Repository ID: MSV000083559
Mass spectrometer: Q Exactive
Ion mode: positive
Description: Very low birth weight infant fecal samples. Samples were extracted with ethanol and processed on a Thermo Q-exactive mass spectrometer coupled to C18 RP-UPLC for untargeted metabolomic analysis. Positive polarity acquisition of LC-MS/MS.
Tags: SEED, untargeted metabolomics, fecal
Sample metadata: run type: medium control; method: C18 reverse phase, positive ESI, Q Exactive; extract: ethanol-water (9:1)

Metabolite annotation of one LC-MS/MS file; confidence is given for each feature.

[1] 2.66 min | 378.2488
55.055 8 C4H7+
59.050 100 C3H7O+
71.049 5 C4H7O+
81.070 5 C6H9+
83.049 10 C5H7O+
85.065 4 C5H9O+
93.070 5 C7H9+
95.049 5 C6H7O+
95.086 5 C7H11+
97.065 4 C6H9O+
99.044 6 C5H7O2+
101.060 7 C5H9O2+
107.086 8 C8H11+
109.065 5 C7H9O+
111.080 4 C7H11O+
119.086 4 C9H11+
123.081 5 C8H11O+
125.096 10 C8H13O+
143.107 5 C8H15O2+
149.060 8 C9H9O2+
153.091 4 C9H13O2+
343.213 5 C18H31O6+ loss of H2O + NH3
ID: C18H36NO7+; most likely C18H32O7 as [M+NH4]+. No structure assigned. Confidence 0.97.

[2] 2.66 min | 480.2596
85.029 8 C4H5O2+
107.049 100 C7H7O+
108.052 7
133.065 7 C9H9O+
147.080 8 C10H11O+
189.127 24 C13H17O+
283.169 44 C19H23O2+
284.172 9
ID: [M+NH4]+, C25H34O8, O1C(CO)C(O)C(O)C(O)C1OC(CCCCc1ccc(O)cc1)CCc1ccc(O)cc1, 2-[1,7-bis(4-hydroxyphenyl)heptan-3-yloxy]-6-(hydroxymethyl)oxane-3,4,5-triol [level 2] Stereochemistry is not determined. (Phenylpropanoids and polyketides > Diarylheptanoids)

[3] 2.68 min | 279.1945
71.050 19 C4H7O+
81.070 14 C6H9+
93.070 9 C7H9+
95.086 10 C7H11+
99.081 9 C6H11O+
101.024 15 C4H5O3+
105.070 16 C8H9+
107.086 20 C8H11+
109.065 100 C7H9O+
111.081 15 C7H11O+
125.096 14 C8H13O+
127.112 38 C8H15O+
147.117 11 C11H15+
149.024 8
155.107 26 C9H15O2+
163.112 8 C11H15O+
175.112 30 C12H15O+
175.148 10 C13H19+
193.159 17 C13H21O+ loss of C4H6O2
211.170 11 C13H23O2+ loss of C4H4O
261.185 10 C17H25O2+ loss of H2O
279.196 9 C17H27O3+ (precursor)
ID: Ion formula C17H27O3+; adduct and structure open. Confidence 0.99.

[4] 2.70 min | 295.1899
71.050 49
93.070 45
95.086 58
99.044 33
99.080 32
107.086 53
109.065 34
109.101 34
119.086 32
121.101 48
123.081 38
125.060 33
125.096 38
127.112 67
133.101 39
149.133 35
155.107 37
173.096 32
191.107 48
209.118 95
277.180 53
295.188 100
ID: Unassigned.

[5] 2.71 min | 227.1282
67.055 5 C5H7+
79.054 10 C6H7+
81.070 12 C6H9+
83.086 8 C6H11+
93.070 18 C7H9+
95.049 4 C6H7O+
95.086 28 C7H11+
99.044 5 C5H7O2+
107.049 6 C7H7O+
107.086 19 C8H11+
109.101 5 C8H13+
119.086 10 C9H11+
121.101 14 C9H13+
135.117 61 C10H15+ loss of C2H4O4
136.120 7
145.101 29 C11H13+ loss of CH6O4
149.060 5 C9H9O2+ loss of C3H10O2
163.112 93 C11H15O+ loss of CH2O2 + H2O
164.115 13
181.122 18 C11H17O2+ loss of CH2O2
209.117 6 C12H17O3+ loss of H2O
227.128 100 C12H19O4+ (precursor)
ID: Ion formula C12H19O4+; adduct and structure open. Confidence 1.00.

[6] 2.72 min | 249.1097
57.034 1 C3H5O+
59.050 4 C3H7O+
71.049 1 C4H7O+
87.044 2 C4H7O2+
93.070 1 C7H9+
95.086 1 C7H11+
99.044 2 C5H7O2+
105.070 1 C8H9+
107.086 1 C8H11+
111.042 3 C4H8NaO2+
111.081 1 C7H11O+
119.086 1 C9H11+
121.101 3 C9H13+
124.087 1
133.029 2 C8H5O2+
135.080 1 C9H11O+
145.101 2 C11H13+
147.117 1 C11H15+
161.094 10 C9H14NaO+ loss of C3H4O3
163.112 2 C11H15O+ loss of CH3NaO3
191.105 3 C10H16NaO2+ loss of C2H2O2
249.110 100 C12H18NaO4+ (precursor)
ID: C12H18NaO4+; most likely C12H18O4 as [M+Na]+. No structure assigned. Confidence 0.98.

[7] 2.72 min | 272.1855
71.049 44 C4H7O+
81.070 29 C6H9+
93.070 38 C7H9+
95.086 39 C7H11+
97.065 28 C6H9O+
99.044 35 C5H7O2+
107.086 39 C8H11+
109.101 28 C8H13+
119.085 40 C9H11+
121.101 44 C9H13+
133.101 48 C10H13+
135.117 40 C10H15+
145.102 35 C11H13+
149.060 53 C9H9O2+
151.112 36 C10H15O+
155.107 31 C9H15O2+
173.133 51 C13H17+ loss of CH9NO4
191.143 30 C13H19O+ loss of CH7NO3
209.154 100 C13H21O2+ loss of CH5NO2
215.144 57
227.128 28 C12H19O4+ loss of C2H7N
255.157 31
ID: Ion formula C14H26NO4+; adduct and structure open. Confidence 0.91.

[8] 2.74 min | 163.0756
79.054 2 C6H7+ loss of C4H4O2
91.054 3 C7H7+ loss of C3H4O2
93.070 2 C7H9+ loss of C3H2O2
100.024 4
105.034 51 C7H5O+ loss of C3H6O
106.037 4
107.086 4 C8H11+ loss of C2O2
116.966 4
117.070 9 C9H9+ loss of CH2O2
119.049 43 C8H7O+ loss of C2H4O
120.053 3
121.101 2
131.049 2 C9H7O+ loss of CH4O
135.117 2
139.982 10
145.065 22 C10H9O+ loss of H2O
145.101 4
146.069 2
163.076 100 C10H11O2+ (precursor)
ID: Ion formula C10H11O2+; adduct and structure open. Confidence 1.00.

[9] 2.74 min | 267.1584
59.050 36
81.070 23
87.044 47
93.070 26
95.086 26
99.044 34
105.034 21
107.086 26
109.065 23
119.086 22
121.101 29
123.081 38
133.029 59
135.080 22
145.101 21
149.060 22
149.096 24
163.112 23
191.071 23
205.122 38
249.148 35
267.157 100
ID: Unknown.

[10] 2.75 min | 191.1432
105.070 11 C8H9+ loss of C5H10O
119.086 4 C9H11+ loss of C4H8O
131.086 22 C10H11+ loss of C3H8O
133.101 100 C10H13+ loss of C3H6O
134.105 12
145.101 10 C11H13+ loss of C2H6O
149.133 5 C11H17+ loss of C2H2O
158.109 6
173.133 35 C13H17+ loss of H2O
174.136 6
191.143 7 C13H19O+ (precursor)
ID: Ion formula C13H19O+; adduct and structure open. Confidence 1.00.

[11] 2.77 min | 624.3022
85.029 77 C4H5O2+
89.060 12 C4H9O2+
97.028 9 C5H5O2+
99.044 13 C5H7O2+
103.039 94 C4H7O3+
107.049 30 C7H7O+
109.029 12 C6H5O2+
127.039 100 C6H7O3+
128.043 6
133.086 7 C6H13O3+
145.050 86 C6H9O4+
146.053 5
163.060 62 C6H11O5+
184.074 10 C9H12O4+•
187.061 7 C8H11O5+
189.128 5 C13H17O+
205.071 5 C8H13O6+
247.081 9 C10H15O7+
283.169 7 C19H23O2+
307.102 12 C12H19O9+
349.181 5
447.347 9
ID: C31H46NO12+; most likely C31H42O12 as [M+NH4]+. No structure assigned. Confidence 0.97.
Candidates for C31H42O12 [M+NH4]+, with the chance of each: CC(O)(CC(=O)O)CC(=O)OCC1OC(OC(CCCCc2ccc(O)cc2)CCc2ccc(O)cc2)C(O)C(O)C1O (in silico) 0.15; none of these 0.85

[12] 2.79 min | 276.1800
55.055 43 C4H7+
71.050 26 C4H7O+
75.044 85 C3H7O2+
81.070 29 C6H9+
83.049 100 C5H7O+
93.070 31 C7H9+
95.086 68 C7H11+
97.065 81 C6H9O+
105.070 23 C8H9+
107.086 49 C8H11+
109.065 29 C7H9O+
109.101 31 C8H13+
119.086 32 C9H11+
121.101 28 C9H13+
125.096 30 C8H13O+
127.076 24 C7H11O2+
133.101 42 C10H13+
145.101 31 C11H13+
147.117 23 C11H15+
157.086 29 C8H13O3+
173.133 48
201.164 25
ID: Ion formula C13H26NO5+; adduct and structure open. Another ion of the same compound would help confirm this. Confidence 0.90.

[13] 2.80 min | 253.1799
71.050 34 C4H7O+
81.070 18 C6H9+
87.044 21 C4H7O2+
93.070 16 C7H9+
95.086 17 C7H11+
105.070 13 C8H9+
107.086 51 C8H11+
109.065 14 C7H9O+
109.101 14 C8H13+
119.086 14 C9H11+
121.101 22 C9H13+
123.081 13 C8H11O+
125.096 15 C8H13O+
127.112 100 C8H15O+
139.112 14 C9H15O+
149.096 24 C10H13O+
155.107 89 C9H15O2+ loss of C6H10O
167.107 34 C10H15O2+ loss of C5H10O
229.075 15
235.133 16
235.169 22 C15H23O2+ loss of H2O
247.085 27
ID: Ion formula C15H25O3+; adduct and structure open. Confidence 1.00.

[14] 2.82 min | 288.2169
71.050 14 C4H7O+
81.070 11 C6H9+
93.070 8 C7H9+
95.086 8 C7H11+
99.044 10 C5H7O2+
107.086 15 C8H11+
109.065 10 C7H9O+
109.101 11 C8H13+
121.101 11 C9H13+
123.081 10 C8H11O+
127.076 9 C7H11O2+
127.112 70 C8H15O+
128.115 9
147.117 9 C11H15+
149.096 10 C10H13O+
155.107 100 C9H15O2+
156.110 10
167.107 16
209.154 10 C13H21O2+ loss of C2H9NO2
227.164 21 C13H23O3+ loss of C2H7NO
235.169 35 C15H23O2+ loss of 2 H2O + NH3
253.180 37 C15H25O3+ loss of H2O + NH3
ID: C15H30NO4+; most likely C15H26O4 as [M+NH4]+. No structure assigned. Confidence 0.96.

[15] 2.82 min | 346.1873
67.055 6 C5H7+
71.050 5 C4H7O+
79.055 8 C6H7+
85.029 11 C4H5O2+
91.054 15 C7H7+
93.070 8 C7H9+
95.049 18 C6H7O+
105.070 14 C8H9+
107.086 31 C8H11+
121.101 7 C9H13+
123.081 6 C8H11O+
125.096 8 C8H13O+
131.086 75 C10H11+
132.089 9
149.060 7 C9H9O2+
149.096 100 C10H13O+
150.100 12
153.091 5 C9H13O2+
209.118 14 C12H17O3+
269.138 9 C14H21O5+ loss of C2H7NO2
275.201 5
293.211 6
ID: C16H28NO7+; most likely C16H24O7 as [M+NH4]+. No structure assigned. Confidence 1.00.

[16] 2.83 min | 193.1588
81.070 5 C6H9+
93.070 16 C7H9+
95.086 6 C7H11+ loss of C6H10O
105.070 6 C8H9+ loss of C5H12O
107.086 21 C8H11+ loss of C5H10O
119.086 18 C9H11+ loss of C4H10O
123.117 5 C9H15+ loss of C4H6O
133.101 33 C10H13+ loss of C3H8O
134.105 4
135.044 5
135.117 100 C10H15+ loss of C3H6O
136.120 12
137.096 4 C9H13O+ loss of C4H8
147.117 4 C11H15+ loss of C2H6O
175.148 42 C13H19+ loss of H2O
176.152 7
193.159 19 C13H21O+ (precursor)
ID: Ion formula C13H21O+; adduct and structure open. Confidence 1.00.

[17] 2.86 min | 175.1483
55.055 3 C4H7+
69.070 8 C5H9+
81.070 15 C6H9+ loss of C7H10
83.086 3 C6H11+ loss of C7H8
91.054 3 C7H7+ loss of C6H12
93.070 4 C7H9+ loss of C6H10
95.086 12 C7H11+ loss of C6H8
105.070 17 C8H9+ loss of C5H10
107.086 7 C8H11+ loss of C5H8
117.039 4
119.086 51 C9H11+ loss of C4H8
120.089 5
133.101 58 C10H13+ loss of C3H6
134.105 7
143.072 4
147.117 10 C11H15+ loss of C2H4
152.078 3
175.148 100 C13H19+ (precursor)
ID: Ion formula C13H19+; adduct and structure open. Confidence 1.00.

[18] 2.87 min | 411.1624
79.054 6 C6H7+
81.070 6 C6H9+
93.070 7 C7H9+
95.049 16 C6H7O+
99.044 7 C5H7O2+
105.034 14 C7H5O+
105.070 9 C8H9+
107.086 20 C8H11+
109.065 6 C7H9O+
121.101 6 C9H13+
125.096 11 C8H13O+
131.086 36 C10H11+
143.107 9 C8H15O2+
149.060 20 C9H9O2+
149.096 36 C10H13O+
163.076 27 C10H11O2+
231.100 10 C12H16NaO3+
291.120 36 C14H20NaO5+
292.123 6
351.142 66 C16H24NaO7+ loss of C2H4O2
352.145 12
411.162 100 C18H28NaO9+ (precursor)
ID: C18H28NaO9+; most likely C18H28O9 as [M+Na]+. No structure assigned. Confidence 0.95.

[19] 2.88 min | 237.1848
71.050 57 C4H7O+
81.070 46 C6H9+
93.070 38 C7H9+
95.049 27 C6H7O+
95.086 34 C7H11+
97.065 75 C6H9O+
105.034 100 C7H5O+
105.070 40 C8H9+
107.086 72 C8H11+
109.065 34 C7H9O+
109.101 46 C8H13+
119.086 31 C9H11+
121.101 37 C9H13+
125.096 27 C8H13O+
133.101 63 C10H13+
135.117 32 C10H15+
137.096 24 C9H13O+
143.107 33 C8H15O2+ loss of C7H10
145.102 36
159.117 33 C12H15+ loss of C3H10O2
163.076 27
179.107 31 C11H15O2+ loss of C4H10
ID: Ion formula C15H25O2+; adduct and structure open. Confidence 1.00.

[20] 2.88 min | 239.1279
105.034 100 C7H5O+
106.037 8
163.075 85 C10H11O2+ loss of C3H8O2
164.079 11
ID: C13H19O4+; most likely C13H18O4 as [M+H]+. No structure assigned. Confidence 0.96.

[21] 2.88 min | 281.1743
59.050 86 C3H7O+
71.049 25 C4H7O+
81.070 33 C6H9+
93.070 32 C7H9+
95.086 42 C7H11+
101.060 64 C5H9O2+
105.034 67 C7H5O+
107.086 34 C8H11+
109.065 25 C7H9O+
109.101 25 C8H13+
121.101 100 C9H13+
123.081 34 C8H11O+
127.112 40 C8H15O+
137.097 25 C9H13O+
147.044 83 C9H7O2+
149.059 33 C9H9O2+
151.076 26 C9H11O2+
159.117 43 C12H15+
163.075 47 C10H11O2+
205.086 66
263.164 30 C16H23O3+ loss of H2O
281.172 40 C16H25O4+ (precursor)
ID: Ion formula C16H25O4+; adduct and structure open. Confidence 1.00.

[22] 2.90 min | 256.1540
105.034 44 C7H5O+
163.076 100 C10H11O2+ loss of C3H11NO2
164.079 13
ID: Ion formula C13H22NO4+; adduct and structure open. Likely class: Benzene and substituted derivatives. Confidence 1.00.

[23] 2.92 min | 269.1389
67.055 13 C5H7+
69.070 22 C5H9+
79.055 19 C6H7+
81.070 23 C6H9+
91.054 13 C7H7+
93.070 30 C7H9+
95.049 16 C6H7O+
95.086 21 C7H11+
97.065 22 C6H9O+
105.070 13 C8H9+
107.086 53 C8H11+
109.065 20 C7H9O+
109.101 20 C8H13+
111.080 18 C7H11O+
121.101 24 C9H13+
123.117 13 C9H15+
131.086 52 C10H11+
149.096 100 C10H13O+
149.133 42 C11H17+
165.128 19 C11H17O+
167.107 13 C10H15O2+
167.143 17 C11H19O+
ID: C14H21O5+; most likely C14H20O5 as [M+H]+. No structure assigned. Confidence 0.92.

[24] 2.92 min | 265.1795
71.050 30 C4H7O+
93.070 10 C7H9+
95.049 11 C6H7O+
95.086 6 C7H11+
105.034 17 C7H5O+
105.070 6 C8H9+
107.086 9 C8H11+
109.101 8 C8H13+
121.101 6 C9H13+
125.096 6 C8H13O+
127.112 100 C8H15O+
128.115 8
133.101 11 C10H13+
135.117 12 C10H15+
149.097 6 C10H13O+
151.112 8 C10H15O+
155.107 44 C9H15O2+
159.117 7 C12H15+
161.096 10 C11H13O+
179.107 7 C11H15O2+ loss of C5H10O
247.169 10 C16H23O2+ loss of H2O
265.179 11 C16H25O3+ (precursor)
ID: Ion formula C16H25O3+; adduct and structure open. Confidence 0.98.

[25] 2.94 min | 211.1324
55.055 6 C4H7+
71.049 6 C4H7O+
81.070 6 C6H9+
85.065 22 C5H9O+
93.070 5 C7H9+
95.086 5 C7H11+
99.044 31 C5H7O2+
101.060 10 C5H9O2+
105.034 58 C7H5O+
105.070 7 C8H9+
106.037 5
113.060 16 C6H9O2+ loss of C6H10O
119.086 7 C9H11+ loss of C3H8O3
125.096 29 C8H13O+ loss of C4H6O2
133.101 19 C10H13+ loss of C2H6O3
135.117 9 C10H15+ loss of C2H4O3
147.117 6 C11H15+ loss of CH2O2 + H2O
149.060 100 C9H9O2+ loss of C3H10O
150.063 12
175.112 9 C12H15O+ loss of 2 H2O
175.148 7
193.122 14 C12H17O2+ loss of H2O
ID: Ion formula C12H19O3+; adduct and structure open. Confidence 1.00.
